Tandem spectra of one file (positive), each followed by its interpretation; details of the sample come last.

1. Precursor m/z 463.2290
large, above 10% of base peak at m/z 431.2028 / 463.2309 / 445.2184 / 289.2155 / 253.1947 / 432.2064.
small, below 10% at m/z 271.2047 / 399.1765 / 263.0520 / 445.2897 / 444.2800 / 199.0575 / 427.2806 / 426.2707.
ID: C23H36NaO8+; most likely C23H36O8 as [M+Na]+. No structure assigned. Elutes at 5.4 min.
Peaks:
- 199.0575 C7H12NaO5+
- 253.1947 C19H25+
- 263.0520 C11H12NaO6+
- 271.2047 C19H27O+
- 289.2155 C19H29O2+
- 431.2028 C22H32NaO7+ loss of CH4O
- 445.2184 C23H34NaO7+ loss of H2O
- 463.2309 C23H36NaO8+ precursor

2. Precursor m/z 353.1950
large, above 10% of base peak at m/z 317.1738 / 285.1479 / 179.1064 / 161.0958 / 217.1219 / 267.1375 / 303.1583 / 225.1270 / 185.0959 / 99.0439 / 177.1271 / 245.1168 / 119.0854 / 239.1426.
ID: Ion formula C19H29O6+; adduct and structure open. Elutes at 4.7 min.
Peaks:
- 99.0439 C5H7O2+
- 119.0854 C9H11+
- 161.0958 C11H13O+
- 177.1271 C12H17O+
- 179.1064 C11H15O2+
- 185.0959 C13H13O+
- 217.1219 C14H17O2+
- 225.1270 C16H17O+
- 239.1426 C17H19O+
- 267.1375 C18H19O2+ loss of CH10O4
- 285.1479 C18H21O3+ loss of CH8O3
- 303.1583 C18H23O4+ loss of CH6O2
- 317.1738 C19H25O4+ loss of 2 H2O

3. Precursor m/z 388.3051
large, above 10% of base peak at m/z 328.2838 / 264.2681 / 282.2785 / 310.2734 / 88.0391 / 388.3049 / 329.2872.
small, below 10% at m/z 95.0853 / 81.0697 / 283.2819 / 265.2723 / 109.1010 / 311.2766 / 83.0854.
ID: C21H42NO5+; most likely C21H41NO5 as [M+H]+. No structure assigned. Elutes at 5.7 min.
Peaks:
- 81.0697 C6H9+
- 83.0854 C6H11+
- 88.0391 C3H6NO2+
- 95.0853 C7H11+
- 109.1010 C8H13+
- 264.2681 C18H34N+
- 282.2785 C18H36NO+
- 310.2734 C19H36NO2+ loss of C2H6O3
- 328.2838 C19H38NO3+ loss of C2H4O2
- 388.3049 C21H42NO5+ precursor

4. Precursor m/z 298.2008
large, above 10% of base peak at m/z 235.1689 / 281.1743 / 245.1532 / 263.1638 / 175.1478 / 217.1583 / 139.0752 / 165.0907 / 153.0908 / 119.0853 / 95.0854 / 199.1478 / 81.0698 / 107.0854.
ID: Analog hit: Ambrosic acid | C=C(C(=O)O)C1CC2(C)C(=O)CCC23OC1CC3C | [M+NH4]+ | delta +16.0313 | +CH4. That gives C16H24O4 ([M+NH4]+). The scaffold is a hypothesis. Elutes at 5.1 min.
Peaks:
- 81.0698 C6H9+
- 107.0854 C8H11+
- 119.0853 C9H11+
- 175.1478 C13H19+
- 199.1478 C15H19+ loss of CH9NO4
- 217.1583 C15H21O+ loss of CH7NO3
- 235.1689 C15H23O2+ loss of CH5NO2
- 245.1532 C16H21O2+ loss of 2 H2O + NH3
- 263.1638 C16H23O3+ loss of H2O + NH3
- 281.1743 C16H25O4+ loss of NH3

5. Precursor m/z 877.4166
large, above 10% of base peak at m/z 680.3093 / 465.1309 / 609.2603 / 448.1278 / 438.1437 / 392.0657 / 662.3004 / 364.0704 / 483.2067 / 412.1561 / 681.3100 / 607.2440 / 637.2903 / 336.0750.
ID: No confident match or formula. Elutes at 7.8 min.

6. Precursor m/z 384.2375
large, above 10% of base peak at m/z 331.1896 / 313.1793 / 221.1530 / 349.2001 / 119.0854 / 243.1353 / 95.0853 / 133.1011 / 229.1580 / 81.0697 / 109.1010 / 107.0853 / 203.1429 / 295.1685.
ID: C20H34NO6+; most likely C20H30O6 as [M+NH4]+. No structure assigned. Elutes at 5.2 min.
Peaks:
- 81.0697 C6H9+
- 95.0853 C7H11+
- 107.0853 C8H11+
- 109.1010 C8H13+
- 119.0854 C9H11+
- 133.1011 C10H13+
- 203.1429 C14H19O+
- 221.1530 C14H21O2+
- 295.1685 C20H23O2+ loss of H11NO4
- 313.1793 C20H25O3+ loss of H9NO3
- 331.1896 C20H27O4+ loss of 2 H2O + NH3
- 349.2001 C20H29O5+ loss of H2O + NH3
Possible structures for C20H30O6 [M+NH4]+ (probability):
- CC1CCC2(C)C(CC(O)C(O)C23CO3)C1(C)CCC1=CC(O)OC1=O 0.37
- other 0.63

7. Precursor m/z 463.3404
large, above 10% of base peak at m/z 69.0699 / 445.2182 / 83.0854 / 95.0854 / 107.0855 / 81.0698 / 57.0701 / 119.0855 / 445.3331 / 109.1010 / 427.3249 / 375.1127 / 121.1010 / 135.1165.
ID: Ion formula C28H47O5+; adduct and structure open. Elutes at 6.0 min.
Peaks:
- 57.0701 C4H9+
- 69.0699 C5H9+
- 81.0698 C6H9+
- 83.0854 C6H11+
- 95.0854 C7H11+
- 107.0855 C8H11+
- 109.1010 C8H13+
- 119.0855 C9H11+
- 135.1165 C10H15+

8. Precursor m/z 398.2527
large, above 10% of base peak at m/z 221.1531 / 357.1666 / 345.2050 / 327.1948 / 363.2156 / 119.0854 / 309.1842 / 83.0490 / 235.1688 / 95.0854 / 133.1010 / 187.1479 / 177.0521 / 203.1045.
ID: C21H36NO6+; most likely C21H32O6 as [M+NH4]+. No structure assigned. Elutes at 4.8 min.
Peaks:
- 83.0490 C5H7O+
- 95.0854 C7H11+
- 119.0854 C9H11+
- 133.1010 C10H13+
- 187.1479 C14H19+
- 221.1531 C14H21O2+
- 235.1688 C15H23O2+
- 309.1842 C21H25O2+ loss of H11NO4
- 327.1948 C21H27O3+ loss of H9NO3
- 345.2050 C21H29O4+ loss of 2 H2O + NH3
- 363.2156 C21H31O5+ loss of H2O + NH3

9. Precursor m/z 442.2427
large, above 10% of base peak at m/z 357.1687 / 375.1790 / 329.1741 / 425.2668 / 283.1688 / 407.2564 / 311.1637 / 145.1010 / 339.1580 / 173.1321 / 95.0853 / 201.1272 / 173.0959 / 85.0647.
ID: C22H36NO8+; most likely C22H32O8 as [M+NH4]+. No structure assigned. Elutes at 4.9 min.
Peaks:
- 85.0647 C5H9O+
- 95.0853 C7H11+
- 145.1010 C11H13+
- 173.0959 C12H13O+
- 173.1321 C13H17+
- 201.1272 C14H17O+
- 283.1688 C19H23O2+
- 311.1637 C20H23O3+
- 329.1741 C20H25O4+
- 339.1580 C21H23O4+
- 357.1687 C21H25O5+ loss of CH11NO3
- 375.1790 C21H27O6+ loss of CH9NO2
Possible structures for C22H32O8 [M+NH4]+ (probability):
- Phoxalone, COC1C(O)C(O)C2OC1(O)CCC(=O)OC(c1ccccc1)C(O)C(C)CC2C 0.21
- other 0.79

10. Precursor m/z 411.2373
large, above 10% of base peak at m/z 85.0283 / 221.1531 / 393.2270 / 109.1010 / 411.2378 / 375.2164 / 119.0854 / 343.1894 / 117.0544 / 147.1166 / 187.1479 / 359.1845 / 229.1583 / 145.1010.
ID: Ion formula C22H35O7+; adduct and structure open. Elutes at 5.2 min.
Peaks:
- 85.0283 C4H5O2+
- 109.1010 C8H13+
- 117.0544 C5H9O3+
- 119.0854 C9H11+
- 145.1010 C11H13+
- 147.1166 C11H15+
- 187.1479 C14H19+
- 221.1531 C14H21O2+
- 229.1583 C16H21O+
- 343.1894 C21H27O4+ loss of CH8O3
- 359.1845 C21H27O5+ loss of CH8O2
- 375.2164 C22H31O5+ loss of 2 H2O
- 393.2270 C22H33O6+ loss of H2O
- 411.2378 C22H35O7+ precursor

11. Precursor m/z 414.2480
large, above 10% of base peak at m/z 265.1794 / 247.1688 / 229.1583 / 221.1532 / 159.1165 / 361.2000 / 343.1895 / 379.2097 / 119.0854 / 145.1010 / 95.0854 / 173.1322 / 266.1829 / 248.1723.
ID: C21H36NO7+; most likely C21H32O7 as [M+NH4]+. No structure assigned. Elutes at 5.0 min.
Peaks:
- 95.0854 C7H11+
- 119.0854 C9H11+
- 145.1010 C11H13+
- 159.1165 C12H15+
- 173.1322 C13H17+
- 221.1532 C14H21O2+
- 247.1688 C16H23O2+
- 265.1794 C16H25O3+
- 343.1895 C21H27O4+ loss of H9NO3
- 361.2000 C21H29O5+ loss of 2 H2O + NH3
- 379.2097 C21H31O6+ loss of H2O + NH3

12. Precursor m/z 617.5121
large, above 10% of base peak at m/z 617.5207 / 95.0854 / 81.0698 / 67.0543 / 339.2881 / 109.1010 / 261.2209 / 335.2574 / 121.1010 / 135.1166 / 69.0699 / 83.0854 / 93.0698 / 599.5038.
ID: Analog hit: DG 36:6 | [M+H]+ | delta +4.0313 | +H4. Formula C39H68O5, [M+H]+. The formula is firmer than the structure. Elutes at 8.9 min.
Peaks:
- 67.0543 C5H7+
- 69.0699 C5H9+
- 81.0698 C6H9+
- 83.0854 C6H11+
- 93.0698 C7H9+
- 95.0854 C7H11+
- 109.1010 C8H13+
- 135.1166 C10H15+
- 261.2209 C18H29O+
- 335.2574 C21H35O3+
- 339.2881 C21H39O3+

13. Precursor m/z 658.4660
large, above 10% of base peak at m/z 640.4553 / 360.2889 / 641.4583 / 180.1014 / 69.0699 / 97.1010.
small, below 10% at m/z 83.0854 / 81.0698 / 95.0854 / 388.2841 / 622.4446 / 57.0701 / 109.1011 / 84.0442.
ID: Tentative composition C39H64NO7+. Elutes at 9.2 min.
Peaks:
- 57.0701 C4H9+
- 69.0699 C5H9+
- 81.0698 C6H9+
- 83.0854 C6H11+
- 84.0442 C4H6NO+
- 95.0854 C7H11+
- 97.1010 C7H13+
- 109.1011 C8H13+
- 180.1014 C10H14NO2+
- 360.2889 C23H38NO2+
- 388.2841 C24H38NO3+
- 622.4446 C39H60NO5+ loss of 2 H2O
- 640.4553 C39H62NO6+ loss of H2O

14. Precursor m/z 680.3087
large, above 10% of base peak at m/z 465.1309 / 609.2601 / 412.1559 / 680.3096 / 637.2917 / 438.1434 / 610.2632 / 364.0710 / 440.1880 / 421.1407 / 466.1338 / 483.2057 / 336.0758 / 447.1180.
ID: No confident match or formula. Elutes at 8.1 min.

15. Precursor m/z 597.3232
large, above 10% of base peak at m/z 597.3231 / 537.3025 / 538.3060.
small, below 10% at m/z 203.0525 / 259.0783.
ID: C29H50NaO11+; most likely C29H50O11 as [M+Na]+. No structure assigned. Elutes at 5.9 min.
Peaks:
- 537.3025 C27H46NaO9+ loss of C2H4O2
- 597.3231 C29H50NaO11+ precursor

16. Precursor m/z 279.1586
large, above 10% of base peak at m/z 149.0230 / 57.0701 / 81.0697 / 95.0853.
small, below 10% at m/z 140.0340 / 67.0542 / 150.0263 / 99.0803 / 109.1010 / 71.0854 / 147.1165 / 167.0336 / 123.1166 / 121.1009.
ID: Formula C16H22O4, ion [M+H]+. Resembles Dibutyl phthalate (CCCCOC(=O)c1ccccc1C(=O)OCCCC) but not peak for peak; possibly an isomer. The spectrum does not separate it from O=C1CCC2(CC1)OOC1(O2)C2CC3CC(C2)CC1C3. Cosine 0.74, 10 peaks. Elutes at 6.9 min.
Peaks:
- 57.0701 C4H9+
- 67.0542 C5H7+
- 81.0697 C6H9+
- 95.0853 C7H11+
- 109.1010 C8H13+
- 123.1166 C9H15+
- 149.0230 C8H5O3+
- 167.0336 C8H7O4+

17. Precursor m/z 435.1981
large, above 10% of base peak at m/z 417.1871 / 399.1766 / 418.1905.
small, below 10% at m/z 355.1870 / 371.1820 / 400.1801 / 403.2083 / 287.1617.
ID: C21H32NaO8+; most likely C21H32O8 as [M+Na]+. No structure assigned. Elutes at 4.8 min.
Peaks:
- 355.1870 C20H28NaO4+ loss of CH4O4
- 371.1820 C20H28NaO5+ loss of CH2O2 + H2O
- 417.1871 C21H30NaO7+ loss of H2O

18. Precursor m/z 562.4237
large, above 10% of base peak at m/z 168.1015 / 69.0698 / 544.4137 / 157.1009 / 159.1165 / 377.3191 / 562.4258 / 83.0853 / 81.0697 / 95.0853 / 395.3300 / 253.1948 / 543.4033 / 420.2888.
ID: The ion is best explained as C37H56NO3+. Elutes at 9.5 min.
Peaks:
- 69.0698 C5H9+
- 81.0697 C6H9+
- 83.0853 C6H11+
- 95.0853 C7H11+
- 157.1009 C12H13+
- 159.1165 C12H15+
- 168.1015 C9H14NO2+
- 253.1948 C19H25+
- 377.3191 C28H41+
- 395.3300 C28H43O+
- 420.2888 C28H38NO2+
- 544.4137 C37H54NO2+ loss of H2O
- 562.4258 C37H56NO3+ precursor

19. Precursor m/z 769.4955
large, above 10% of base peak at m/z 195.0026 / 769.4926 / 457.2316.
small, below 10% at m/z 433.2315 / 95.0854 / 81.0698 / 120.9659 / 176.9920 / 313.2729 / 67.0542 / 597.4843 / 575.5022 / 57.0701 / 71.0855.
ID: C40H75NaO10P+; most likely C40H75O10P as [M+Na]+. No structure assigned. Elutes at 12.0 min.
Peaks:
- 57.0701 C4H9+
- 67.0542 C5H7+
- 81.0698 C6H9+
- 95.0854 C7H11+
- 176.9920 C3H7NaO5P+
- 195.0026 C3H9NaO6P+
- 313.2729 C19H37O3+
- 433.2315 C19H39NaO7P+
- 457.2316 C21H39NaO7P+
- 575.5022 C37H67O4+
- 769.4926 C40H75NaO10P+ precursor

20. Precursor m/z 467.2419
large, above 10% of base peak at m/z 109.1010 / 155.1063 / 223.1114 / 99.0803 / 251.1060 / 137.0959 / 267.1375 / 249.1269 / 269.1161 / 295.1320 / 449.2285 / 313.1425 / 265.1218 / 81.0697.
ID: Tentative composition C28H35O6+. Elutes at 5.4 min.
Peaks:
- 81.0697 C6H9+
- 99.0803 C6H11O+
- 109.1010 C8H13+
- 137.0959 C9H13O+
- 155.1063 C9H15O2+
- 223.1114 C16H15O+
- 249.1269 C18H17O+
- 251.1060 C17H15O2+
- 265.1218 C18H17O2+
- 267.1375 C18H19O2+
- 269.1161 C17H17O3+
- 295.1320 C19H19O3+
- 313.1425 C19H21O4+

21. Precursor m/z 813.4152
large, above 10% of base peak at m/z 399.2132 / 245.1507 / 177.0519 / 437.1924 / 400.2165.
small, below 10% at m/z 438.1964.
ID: No confident match or formula. Elutes at 5.7 min.

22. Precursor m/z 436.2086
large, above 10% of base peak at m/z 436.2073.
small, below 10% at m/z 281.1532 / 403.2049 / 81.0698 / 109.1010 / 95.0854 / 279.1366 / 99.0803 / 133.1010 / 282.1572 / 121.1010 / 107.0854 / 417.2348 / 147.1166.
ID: Ion formula C24H31NNaO5+; adduct and structure open. Another ion of the same compound would help confirm this. Elutes at 5.2 min.
Peaks:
- 81.0698 C6H9+
- 95.0854 C7H11+
- 99.0803 C6H11O+
- 107.0854 C8H11+
- 109.1010 C8H13+
- 133.1010 C10H13+
- 147.1166 C11H15+
- 279.1366 C19H19O2+
- 281.1532 C19H21O2+
- 436.2073 C24H31NNaO5+ precursor

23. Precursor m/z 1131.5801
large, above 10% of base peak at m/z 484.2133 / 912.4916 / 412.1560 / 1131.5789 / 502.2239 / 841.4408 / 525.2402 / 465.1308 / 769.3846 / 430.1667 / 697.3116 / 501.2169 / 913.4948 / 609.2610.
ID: Unassigned. Elutes at 10.3 min.

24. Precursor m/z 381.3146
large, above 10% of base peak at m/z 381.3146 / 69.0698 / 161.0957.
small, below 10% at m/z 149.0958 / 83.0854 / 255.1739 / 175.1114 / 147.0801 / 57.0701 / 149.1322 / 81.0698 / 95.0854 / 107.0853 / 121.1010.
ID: Tentative composition C27H41O+. Elutes at 9.1 min.
Peaks:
- 57.0701 C4H9+
- 69.0698 C5H9+
- 81.0698 C6H9+
- 83.0854 C6H11+
- 95.0854 C7H11+
- 107.0853 C8H11+
- 147.0801 C10H11O+
- 149.0958 C10H13O+
- 149.1322 C11H17+
- 161.0957 C11H13O+
- 175.1114 C12H15O+
- 255.1739 C18H23O+
- 381.3146 C27H41O+ precursor

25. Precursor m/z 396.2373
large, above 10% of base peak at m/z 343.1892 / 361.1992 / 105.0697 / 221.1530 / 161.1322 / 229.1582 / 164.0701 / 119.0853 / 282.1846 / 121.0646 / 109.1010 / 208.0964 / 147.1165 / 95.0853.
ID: Ion formula C21H34NO6+; adduct and structure open. Elutes at 5.2 min.
Peaks:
- 95.0853 C7H11+
- 105.0697 C8H9+
- 109.1010 C8H13+
- 119.0853 C9H11+
- 121.0646 C8H9O+
- 147.1165 C11H15+
- 161.1322 C12H17+
- 164.0701 C9H10NO2+
- 208.0964 C11H14NO3+
- 221.1530 C14H21O2+
- 229.1582 C16H21O+
- 282.1846 C19H24NO+
- 343.1892 C21H27O4+ loss of 2 H2O + NH3
- 361.1992 C21H29O5+ loss of H2O + NH3

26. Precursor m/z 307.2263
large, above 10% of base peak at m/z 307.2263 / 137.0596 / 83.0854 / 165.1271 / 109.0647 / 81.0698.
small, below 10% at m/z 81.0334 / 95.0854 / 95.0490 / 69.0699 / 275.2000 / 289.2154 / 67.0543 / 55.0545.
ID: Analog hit: FA 18:4 | [M+H]+ | delta +30.0106 | +CH2O. That gives C19H30O3 ([M+H]+). The link is tentative. Elutes at 6.5 min.
Peaks:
- 55.0545 C4H7+
- 67.0543 C5H7+
- 69.0699 C5H9+
- 81.0334 C5H5O+
- 81.0698 C6H9+
- 83.0854 C6H11+
- 95.0490 C6H7O+
- 95.0854 C7H11+
- 109.0647 C7H9O+
- 165.1271 C11H17O+
- 289.2154 C19H29O2+ loss of H2O
- 307.2263 C19H31O3+ precursor

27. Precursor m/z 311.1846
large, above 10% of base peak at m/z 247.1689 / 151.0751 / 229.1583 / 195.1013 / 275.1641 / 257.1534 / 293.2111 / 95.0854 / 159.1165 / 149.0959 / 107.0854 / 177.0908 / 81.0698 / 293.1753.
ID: Ion formula C17H27O5+; adduct and structure open. Elutes at 4.9 min.
Peaks:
- 81.0698 C6H9+
- 95.0854 C7H11+
- 107.0854 C8H11+
- 149.0959 C10H13O+
- 151.0751 C9H11O2+
- 159.1165 C12H15+
- 177.0908 C11H13O2+
- 195.1013 C11H15O3+
- 229.1583 C16H21O+ loss of CH6O4
- 247.1689 C16H23O2+ loss of CH2O2 + H2O
- 257.1534 C17H21O2+ loss of 3 H2O
- 275.1641 C17H23O3+ loss of 2 H2O

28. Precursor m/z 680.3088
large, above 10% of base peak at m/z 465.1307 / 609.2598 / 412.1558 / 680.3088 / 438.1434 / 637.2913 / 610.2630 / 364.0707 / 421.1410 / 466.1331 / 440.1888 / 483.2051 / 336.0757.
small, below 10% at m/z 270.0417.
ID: No confident match or formula. Elutes at 7.4 min.

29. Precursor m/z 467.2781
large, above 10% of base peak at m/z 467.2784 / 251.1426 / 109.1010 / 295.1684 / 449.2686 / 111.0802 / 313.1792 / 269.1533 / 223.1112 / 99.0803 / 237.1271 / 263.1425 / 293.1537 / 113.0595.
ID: Ion formula C29H39O5+; adduct and structure open. Elutes at 5.8 min.
Peaks:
- 99.0803 C6H11O+
- 109.1010 C8H13+
- 111.0802 C7H11O+
- 113.0595 C6H9O2+
- 223.1112 C16H15O+
- 237.1271 C17H17O+
- 251.1426 C18H19O+
- 263.1425 C19H19O+
- 269.1533 C18H21O2+
- 293.1537 C20H21O2+
- 295.1684 C20H23O2+
- 313.1792 C20H25O3+
- 449.2686 C29H37O4+ loss of H2O
- 467.2784 C29H39O5+ precursor

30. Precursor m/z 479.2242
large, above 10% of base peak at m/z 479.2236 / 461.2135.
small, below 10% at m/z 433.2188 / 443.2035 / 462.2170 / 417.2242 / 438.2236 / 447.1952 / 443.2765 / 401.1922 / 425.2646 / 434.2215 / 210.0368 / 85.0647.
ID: C23H36NaO9+; most likely C23H36O9 as [M+Na]+. No structure assigned. Elutes at 4.9 min.
Peaks:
- 417.2242 C22H34NaO6+ loss of CH2O3
- 433.2188 C22H34NaO7+ loss of CH2O2
- 461.2135 C23H34NaO8+ loss of H2O
- 479.2236 C23H36NaO9+ precursor

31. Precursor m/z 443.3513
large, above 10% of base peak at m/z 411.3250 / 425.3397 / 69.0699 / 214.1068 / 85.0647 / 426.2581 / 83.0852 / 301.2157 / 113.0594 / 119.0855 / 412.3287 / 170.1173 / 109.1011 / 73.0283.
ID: Ion formula C29H47O3+; adduct and structure open. Elutes at 9.9 min.
Peaks:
- 69.0699 C5H9+
- 73.0283 C3H5O2+
- 83.0852 C6H11+
- 85.0647 C5H9O+
- 109.1011 C8H13+
- 113.0594 C6H9O2+
- 119.0855 C9H11+
- 301.2157 C20H29O2+
- 411.3250 C28H43O2+ loss of CH4O
- 425.3397 C29H45O2+ loss of H2O

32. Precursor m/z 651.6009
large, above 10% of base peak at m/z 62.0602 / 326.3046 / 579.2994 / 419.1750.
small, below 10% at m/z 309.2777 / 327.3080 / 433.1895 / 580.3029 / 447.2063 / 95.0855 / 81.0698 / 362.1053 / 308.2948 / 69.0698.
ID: Ion formula C40H79N2O4+; adduct and structure open. Class: Organonitrogen compounds. Elutes at 7.7 min.
Peaks:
- 62.0602 C2H8NO+
- 309.2777 C20H37O2+
- 326.3046 C20H40NO2+

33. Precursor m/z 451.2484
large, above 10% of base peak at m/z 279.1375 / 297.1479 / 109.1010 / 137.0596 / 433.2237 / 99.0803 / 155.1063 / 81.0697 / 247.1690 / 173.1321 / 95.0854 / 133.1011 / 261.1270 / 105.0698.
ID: Ion formula C28H35O5+; adduct and structure open. Elutes at 5.3 min.
Peaks:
- 81.0697 C6H9+
- 95.0854 C7H11+
- 99.0803 C6H11O+
- 105.0698 C8H9+
- 109.1010 C8H13+
- 133.1011 C10H13+
- 137.0596 C8H9O2+
- 155.1063 C9H15O2+
- 173.1321 C13H17+
- 247.1690 C16H23O2+
- 261.1270 C19H17O+
- 279.1375 C19H19O2+
- 297.1479 C19H21O3+

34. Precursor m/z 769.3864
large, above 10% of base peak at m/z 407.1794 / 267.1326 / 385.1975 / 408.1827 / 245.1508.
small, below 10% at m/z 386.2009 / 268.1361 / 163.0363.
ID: No confident match or formula. Elutes at 5.4 min.

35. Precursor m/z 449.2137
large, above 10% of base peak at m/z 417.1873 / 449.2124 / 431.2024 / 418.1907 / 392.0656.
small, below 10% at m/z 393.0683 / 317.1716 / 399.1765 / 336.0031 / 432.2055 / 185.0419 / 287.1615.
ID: C22H34NaO8+; most likely C22H34O8 as [M+Na]+. No structure assigned. Elutes at 5.0 min.
Peaks:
- 317.1716 C17H26NaO4+
- 417.1873 C21H30NaO7+ loss of CH4O
- 431.2024 C22H32NaO7+ loss of H2O
- 449.2124 C22H34NaO8+ precursor

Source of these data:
Source: Alternaria
Instrument: Q Exactive
Run details: material: fungal culture extract; extract: ethyl acetate; time: 3 weeks; method: C18 reverse phase, positive ESI, Q Exactive
Title: Chemical and Genetic Fungal Diversity
